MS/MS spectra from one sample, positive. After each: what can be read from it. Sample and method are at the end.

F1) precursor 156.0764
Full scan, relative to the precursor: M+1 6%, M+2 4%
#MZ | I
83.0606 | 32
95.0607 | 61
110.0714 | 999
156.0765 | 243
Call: histidine, NC(Cc1c[nH]cn1)C(=O)O; C6H9N3O2, [M+H]+. No standard was run. Likely class: Carboxylic acids and derivatives. Retention 8.3 min. Energy setting: 35.
Possible structures for C6H9N3O2 [M+H]+ (probability): histidine, NC(Cc1c[nH]cn1)C(=O)O, p=0.91; not listed, p=0.09
Annotated peaks: 156.0765 = C6H10N3O2+ (precursor); 110.0714 = C5H8N3+ histidine immonium; 95.0607 = C5H7N2+

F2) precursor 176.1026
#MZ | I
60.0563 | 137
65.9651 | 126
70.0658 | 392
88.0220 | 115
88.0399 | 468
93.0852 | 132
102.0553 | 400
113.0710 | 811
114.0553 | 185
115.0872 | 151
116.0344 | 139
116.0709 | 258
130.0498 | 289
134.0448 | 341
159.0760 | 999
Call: Formula C6H13N3O3, ion [M+H]+. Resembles Citrulline (NC(=O)NCCCC(N)C(=O)O) but not peak for peak; possibly an isomer. Compound class: Organic acids and derivatives > Carboxylic acids and derivatives. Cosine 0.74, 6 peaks. Retention 8.8 min. Energy setting: 35.
Annotated peaks: 159.0760 = C6H11N2O3+; 116.0709 = C5H10NO2+; 115.0872 = C5H11N2O+; 114.0553 = C5H8NO2+; 113.0710 = C5H9N2O+; 70.0658 = C4H8N+

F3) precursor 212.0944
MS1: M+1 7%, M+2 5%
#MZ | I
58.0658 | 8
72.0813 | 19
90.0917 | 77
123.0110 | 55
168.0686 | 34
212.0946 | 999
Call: Composition C7H18NO4S+; not identified further. Likely class: Organic sulfonic acids and derivatives. Retention 8.0 min. Energy setting: 35.
Possible structures for C7H17NO4S [M+H]+ (probability): C[N+](C)(CCO)CCCS(=O)(=O)[O-], p=0.30; not listed, p=0.70
Annotated peaks: 212.0946 = C7H18NO4S+ (precursor); 168.0686 = C5H14NO3S+; 123.0110 = C3H7O3S+; 90.0917 = C4H12NO+; 72.0813 = C4H10N+; 58.0658 = C3H8N+

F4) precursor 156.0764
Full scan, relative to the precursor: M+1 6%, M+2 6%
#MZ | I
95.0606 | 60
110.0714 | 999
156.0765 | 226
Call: histidine, NC(Cc1c[nH]cn1)C(=O)O; C6H9N3O2, [M+H]+. No standard was run. Likely class: Carboxylic acids and derivatives. Retention 8.6 min. Energy setting: 35.
Possible structures for C6H9N3O2 [M+H]+ (probability): histidine, NC(Cc1c[nH]cn1)C(=O)O, p=0.90; not listed, p=0.10
Annotated peaks: 156.0765 = C6H10N3O2+ (precursor); 110.0714 = C5H8N3+ histidine immonium; 95.0606 = C5H7N2+

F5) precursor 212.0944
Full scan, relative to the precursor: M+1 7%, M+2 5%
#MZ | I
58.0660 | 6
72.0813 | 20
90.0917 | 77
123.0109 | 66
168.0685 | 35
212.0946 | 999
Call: Composition C7H18NO4S+; not identified further. Likely class: Organic sulfonic acids and derivatives. Retention 8.4 min. Energy setting: 35.
Possible structures for C7H17NO4S [M+H]+ (probability): C[N+](C)(CCO)CCCS(=O)(=O)[O-], p=0.30; not listed, p=0.70
Annotated peaks: 212.0946 = C7H18NO4S+ (precursor); 168.0685 = C5H14NO3S+; 123.0109 = C3H7O3S+; 90.0917 = C4H12NO+; 72.0813 = C4H10N+; 58.0660 = C3H8N+

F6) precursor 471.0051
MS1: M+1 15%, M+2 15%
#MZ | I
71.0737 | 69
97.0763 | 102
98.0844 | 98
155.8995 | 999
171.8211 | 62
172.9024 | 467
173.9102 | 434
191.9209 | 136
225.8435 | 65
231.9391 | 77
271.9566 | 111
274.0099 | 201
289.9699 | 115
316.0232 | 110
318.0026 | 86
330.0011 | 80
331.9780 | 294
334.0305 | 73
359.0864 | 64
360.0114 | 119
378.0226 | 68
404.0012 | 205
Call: No annotation. Retention 8.9 min. Energy setting: 35.

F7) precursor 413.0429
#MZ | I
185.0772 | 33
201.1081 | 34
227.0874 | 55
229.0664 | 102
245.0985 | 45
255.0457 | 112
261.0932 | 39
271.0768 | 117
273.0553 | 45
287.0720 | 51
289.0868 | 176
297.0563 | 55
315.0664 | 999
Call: Unassigned. Retention 9.1 min. Energy setting: 35.

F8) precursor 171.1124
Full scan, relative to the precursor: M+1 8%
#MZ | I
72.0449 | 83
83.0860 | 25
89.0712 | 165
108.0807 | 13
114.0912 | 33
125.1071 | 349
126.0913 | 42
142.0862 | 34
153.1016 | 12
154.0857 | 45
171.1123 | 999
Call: Composition C8H15N2O2+; not identified further. Retention 9.2 min. Energy setting: 35.
Possible structures for C8H14N2O2 [M+H]+ (probability): 1,5-diazecane-2,6-dione, O=C1CCCCNC(=O)CCN1, p=0.10; not listed, p=0.90
Annotated peaks: 171.1123 = C8H15N2O2+ (precursor); 154.0857 = C8H12NO2+; 142.0862 = C7H12NO2+; 126.0913 = C7H12NO+; 125.1071 = C7H13N2+; 114.0912 = C6H12NO+; 89.0712 = C3H9N2O+; 83.0860 = C6H11+; 72.0449 = C3H6NO+

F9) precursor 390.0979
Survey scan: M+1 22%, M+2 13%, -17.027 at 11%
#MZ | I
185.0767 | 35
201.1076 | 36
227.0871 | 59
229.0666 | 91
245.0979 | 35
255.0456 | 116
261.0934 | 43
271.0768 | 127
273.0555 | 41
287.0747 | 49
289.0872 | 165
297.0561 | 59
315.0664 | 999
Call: Not annotated. Retention 8.1 min. Energy setting: 35.

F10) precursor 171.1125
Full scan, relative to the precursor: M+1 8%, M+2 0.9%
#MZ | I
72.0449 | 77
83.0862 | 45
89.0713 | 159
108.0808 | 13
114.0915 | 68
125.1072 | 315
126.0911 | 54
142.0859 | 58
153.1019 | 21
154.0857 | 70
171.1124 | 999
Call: Composition C8H15N2O2+; not identified further. Retention 8.9 min. Energy setting: 35.
Possible structures for C8H14N2O2 [M+H]+ (probability): 1,5-diazecane-2,6-dione, O=C1CCCCNC(=O)CCN1, p=0.10; not listed, p=0.90
Annotated peaks: 171.1124 = C8H15N2O2+ (precursor); 154.0857 = C8H12NO2+; 153.1019 = C8H13N2O+; 142.0859 = C7H12NO2+; 126.0911 = C7H12NO+; 125.1072 = C7H13N2+; 114.0915 = C6H12NO+; 108.0808 = C7H10N+; 89.0713 = C3H9N2O+; 83.0862 = C6H11+; 72.0449 = C3H6NO+

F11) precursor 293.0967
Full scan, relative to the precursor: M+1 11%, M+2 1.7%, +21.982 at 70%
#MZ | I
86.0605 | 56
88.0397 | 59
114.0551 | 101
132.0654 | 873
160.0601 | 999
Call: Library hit: EDTA; C10H16N2O8; [M+H]+; O=C(O)CN(CCN(CC(=O)O)CC(=O)O)CC(=O)O. Belongs to Organic acids and derivatives / Carboxylic acids and derivatives. Retention 8.5 min. Energy setting: 35.
Annotated peaks: 160.0601 = C6H10NO4+ (*CCN(CC(=O)O)CC(=O)O); 132.0654 = C5H10NO3+; 114.0551 = C5H8NO2+; 88.0397 = C3H6NO2+; 86.0605 = C4H8NO+

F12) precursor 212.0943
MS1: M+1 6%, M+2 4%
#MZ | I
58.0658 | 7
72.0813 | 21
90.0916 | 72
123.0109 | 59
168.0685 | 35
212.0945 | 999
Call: Composition C7H18NO4S+; not identified further. Likely class: Organic sulfonic acids and derivatives. Retention 7.6 min. Energy setting: 35.
Possible structures for C7H17NO4S [M+H]+ (probability): C[N+](C)(CCO)CCCS(=O)(=O)[O-], p=0.30; not listed, p=0.70
Annotated peaks: 212.0945 = C7H18NO4S+ (precursor); 168.0685 = C5H14NO3S+; 123.0109 = C3H7O3S+; 90.0916 = C4H12NO+; 72.0813 = C4H10N+; 58.0658 = C3H8N+

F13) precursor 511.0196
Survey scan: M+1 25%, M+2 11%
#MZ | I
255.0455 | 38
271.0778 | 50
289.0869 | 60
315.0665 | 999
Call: Not annotated. Retention 9.2 min. Energy setting: 35.

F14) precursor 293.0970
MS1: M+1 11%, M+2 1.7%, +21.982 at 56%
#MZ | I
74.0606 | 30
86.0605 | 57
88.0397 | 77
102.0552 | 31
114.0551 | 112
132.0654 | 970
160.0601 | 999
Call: EDTA, C10H16N2O8, [M+H]+, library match (level 2). SMILES C(CN(CC(=O)O)CC(=O)O)N(CC(=O)O)CC(=O)O. Belongs to Organic acids and derivatives / Carboxylic acids and derivatives. Retention 8.9 min. Energy setting: 35.
Annotated peaks: 160.0601 = C6H10NO4+ (*CCN(CC(=O)O)CC(=O)O); 132.0654 = C5H10NO3+; 114.0551 = C5H8NO2+; 102.0552 = C4H8NO2+; 88.0397 = C3H6NO2+; 86.0605 = C4H8NO+; 74.0606 = C3H8NO+

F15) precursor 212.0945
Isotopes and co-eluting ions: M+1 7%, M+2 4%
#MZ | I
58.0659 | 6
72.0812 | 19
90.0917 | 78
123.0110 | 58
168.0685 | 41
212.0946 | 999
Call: Composition C7H18NO4S+; not identified further. Likely class: Organic sulfonic acids and derivatives. Retention 9.1 min. Energy setting: 35.
Annotated peaks: 212.0946 = C7H18NO4S+ (precursor); 168.0685 = C5H14NO3S+; 123.0110 = C3H7O3S+; 90.0917 = C4H12NO+; 72.0812 = C4H10N+; 58.0659 = C3H8N+

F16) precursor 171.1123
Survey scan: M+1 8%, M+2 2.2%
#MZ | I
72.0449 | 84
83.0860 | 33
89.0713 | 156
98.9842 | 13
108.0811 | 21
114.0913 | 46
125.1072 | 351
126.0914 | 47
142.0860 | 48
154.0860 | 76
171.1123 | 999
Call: Composition C8H15N2O2+; not identified further. Retention 8.5 min. Energy setting: 35.
Possible structures for C8H14N2O2 [M+H]+ (probability): 1,5-diazecane-2,6-dione, O=C1CCCCNC(=O)CCN1, p=0.10; not listed, p=0.90
Annotated peaks: 171.1123 = C8H15N2O2+ (precursor); 154.0860 = C8H12NO2+; 142.0860 = C7H12NO2+; 126.0914 = C7H12NO+; 125.1072 = C7H13N2+; 114.0913 = C6H12NO+; 108.0811 = C7H10N+; 89.0713 = C3H9N2O+; 83.0860 = C6H11+; 72.0449 = C3H6NO+

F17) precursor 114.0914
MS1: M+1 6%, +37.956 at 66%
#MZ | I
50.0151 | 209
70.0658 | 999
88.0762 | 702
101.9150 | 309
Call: Composition C6H12NO+; not identified further. Retention 9.0 min. Energy setting: 35.
Possible structures for C6H11NO [M+H]+ (probability): 2,4,5-trimethyl-2,5-dihydro-1,3-oxazole, CC1=NC(C)OC1C, p=0.26; not listed, p=0.74
Annotated peaks: 88.0762 = C4H10NO+; 70.0658 = C4H8N+; 50.0151 = C4H2+•

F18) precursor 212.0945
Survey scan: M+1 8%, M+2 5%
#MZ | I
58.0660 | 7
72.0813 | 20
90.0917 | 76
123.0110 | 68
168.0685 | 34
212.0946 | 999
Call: Composition C7H18NO4S+; not identified further. Likely class: Organic sulfonic acids and derivatives. Retention 8.8 min. Energy setting: 35.
Possible structures for C7H17NO4S [M+H]+ (probability): C[N+](C)(CCO)CCCS(=O)(=O)[O-], p=0.30; not listed, p=0.70
Annotated peaks: 212.0946 = C7H18NO4S+ (precursor); 168.0685 = C5H14NO3S+; 123.0110 = C3H7O3S+; 90.0917 = C4H12NO+; 72.0813 = C4H10N+; 58.0660 = C3H8N+

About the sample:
Source: Mus musculus
Acquired on: Thermo Q Exactive Orbitrap
Preparation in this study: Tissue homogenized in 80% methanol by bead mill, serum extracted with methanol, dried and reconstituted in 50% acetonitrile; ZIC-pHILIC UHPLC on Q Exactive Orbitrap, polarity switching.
This injection: health: normal pregnancy (euglycemic); material: maternal serum; treatment: 13C-glucose infusion of dam for 3 hours; time: embryonic day 12; genotype: wild type dam
Project: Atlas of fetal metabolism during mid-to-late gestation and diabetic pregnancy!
